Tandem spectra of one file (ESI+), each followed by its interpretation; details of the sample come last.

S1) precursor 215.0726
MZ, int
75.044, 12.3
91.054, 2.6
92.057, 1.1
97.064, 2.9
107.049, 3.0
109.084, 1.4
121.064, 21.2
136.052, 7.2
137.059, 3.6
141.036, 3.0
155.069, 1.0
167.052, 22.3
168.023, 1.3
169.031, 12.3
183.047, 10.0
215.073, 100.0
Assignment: C10H15O3S+; most likely C10H14O3S as [M+H]+. No structure assigned. (p = 0.96). Eluted at 4.6 min.
Structure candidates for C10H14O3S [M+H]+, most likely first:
COC(OC)c1ccc(S(C)=O)cc1 (in silico), p=14%
something else, p=86%

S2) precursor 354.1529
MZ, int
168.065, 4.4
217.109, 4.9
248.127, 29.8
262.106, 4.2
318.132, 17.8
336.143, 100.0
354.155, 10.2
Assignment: C17H24NO7+; most likely C17H23NO7 as [M+H]+. No structure assigned. (p = 0.88). Eluted at 4.7 min.

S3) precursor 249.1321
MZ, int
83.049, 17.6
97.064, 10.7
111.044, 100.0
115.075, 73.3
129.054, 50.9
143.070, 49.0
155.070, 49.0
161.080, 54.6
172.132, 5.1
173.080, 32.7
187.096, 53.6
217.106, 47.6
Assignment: C11H21O6+; most likely C11H20O6 as [M+H]+. No structure assigned. (p = 0.99). Eluted at 4.8 min.
Structure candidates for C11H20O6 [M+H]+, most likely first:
6-O-[2-(2-hydroxyethoxy)ethyl] 1-O-methyl hexanedioate, COC(=O)CCCCC(=O)OCCOCCO (in silico), p=13%
O=C(O)CCCCCC(=O)OCCOCCO (in silico), p=4%
something else, p=83%

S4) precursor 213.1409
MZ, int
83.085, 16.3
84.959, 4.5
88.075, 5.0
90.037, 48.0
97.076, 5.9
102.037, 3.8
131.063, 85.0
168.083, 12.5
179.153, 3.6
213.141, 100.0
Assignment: C11H21N2S+; most likely C11H20N2S as [M+H]+. No structure assigned. (p = 0.93). Eluted at 5.0 min.

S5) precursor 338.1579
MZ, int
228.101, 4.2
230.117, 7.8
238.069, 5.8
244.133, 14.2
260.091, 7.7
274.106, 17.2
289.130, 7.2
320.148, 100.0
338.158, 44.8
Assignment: C17H24NO6+; most likely C17H23NO6 as [M+H]+. No structure assigned. (p = 0.94). Eluted at 5.0 min.

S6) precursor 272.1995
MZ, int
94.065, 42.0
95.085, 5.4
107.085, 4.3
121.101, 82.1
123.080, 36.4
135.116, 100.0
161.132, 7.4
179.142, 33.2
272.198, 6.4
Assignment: The ion is C18H26NO+. (p = 1.00). Eluted at 5.1 min.

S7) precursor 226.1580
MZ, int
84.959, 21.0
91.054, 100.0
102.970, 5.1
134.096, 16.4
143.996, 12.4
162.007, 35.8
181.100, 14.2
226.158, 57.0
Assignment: The ion is C16H20N+. (p = 1.00). Eluted at 5.2 min.

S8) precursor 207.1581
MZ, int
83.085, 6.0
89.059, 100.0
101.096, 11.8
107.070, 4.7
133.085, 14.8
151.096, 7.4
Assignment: Triethylene glycol monobutyl ether, CCCCOCCOCCOCCO; C10H22O4, [M+H]+. No standard was run. (p = 0.98). Eluted at 5.2 min.
Structure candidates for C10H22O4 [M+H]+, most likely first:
Triethylene glycol monobutyl ether, CCCCOCCOCCOCCO, p=98%
something else, p=2%

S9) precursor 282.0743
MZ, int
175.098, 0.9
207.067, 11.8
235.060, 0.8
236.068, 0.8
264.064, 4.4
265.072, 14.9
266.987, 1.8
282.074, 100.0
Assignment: C16H12NO4+; most likely C16H11NO4 as [M+H]+. No structure assigned. (p = 0.88). Eluted at 5.4 min.

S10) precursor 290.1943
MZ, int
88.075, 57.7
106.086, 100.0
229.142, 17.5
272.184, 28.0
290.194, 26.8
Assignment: C14H28NO5+; most likely C14H27NO5 as [M+H]+. No structure assigned. (p = 1.00). Eluted at 5.4 min.
Structure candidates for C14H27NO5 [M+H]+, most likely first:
O=C(O)CCCCCCCCC(=O)OCCNCCO (in silico), p=11%
something else, p=89%

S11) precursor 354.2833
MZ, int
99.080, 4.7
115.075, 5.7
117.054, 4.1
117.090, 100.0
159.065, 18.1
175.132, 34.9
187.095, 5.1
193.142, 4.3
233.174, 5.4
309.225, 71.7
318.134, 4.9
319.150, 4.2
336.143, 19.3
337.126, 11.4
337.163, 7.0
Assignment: C17H40NO6+; most likely C17H36O6 as [M+NH4]+. No structure assigned. (p = 0.94). Eluted at 5.4 min.
Structure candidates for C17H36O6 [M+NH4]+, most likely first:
CCOCC(C)OCC(C)OCC(C)OCC(C)OCC(C)O, p=43%
CCOC(C)COC(C)COC(C)COC(C)COC(C)CO, p=11%
CCOCCCOCCCOCCCOCCCOCCCO (in silico), p=3%
something else, p=43%

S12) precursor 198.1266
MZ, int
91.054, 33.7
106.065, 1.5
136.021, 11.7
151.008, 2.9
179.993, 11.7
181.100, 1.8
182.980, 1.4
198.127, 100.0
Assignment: The ion is C14H16N+. (p = 1.00). Eluted at 5.4 min.

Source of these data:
Source given for the study: environmental samples
Instrument: Q Exactive
Preparation in this study: Soil water solid phase extraction (PPL), eluted with methanol; reverse phase C18 LC-MS/MS, Q Exactive, positive electrospray.
Study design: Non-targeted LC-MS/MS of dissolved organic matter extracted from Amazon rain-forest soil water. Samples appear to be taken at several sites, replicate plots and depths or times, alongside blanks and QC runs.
Sample metadata: setting: Amazon rain-forest soil; method: C18 reverse phase, positive mode, Q Exactive; material: soil dissolved organic matter; extract: solid phase extraction (PPL), methanol
Dataset: Soil DOM
Repository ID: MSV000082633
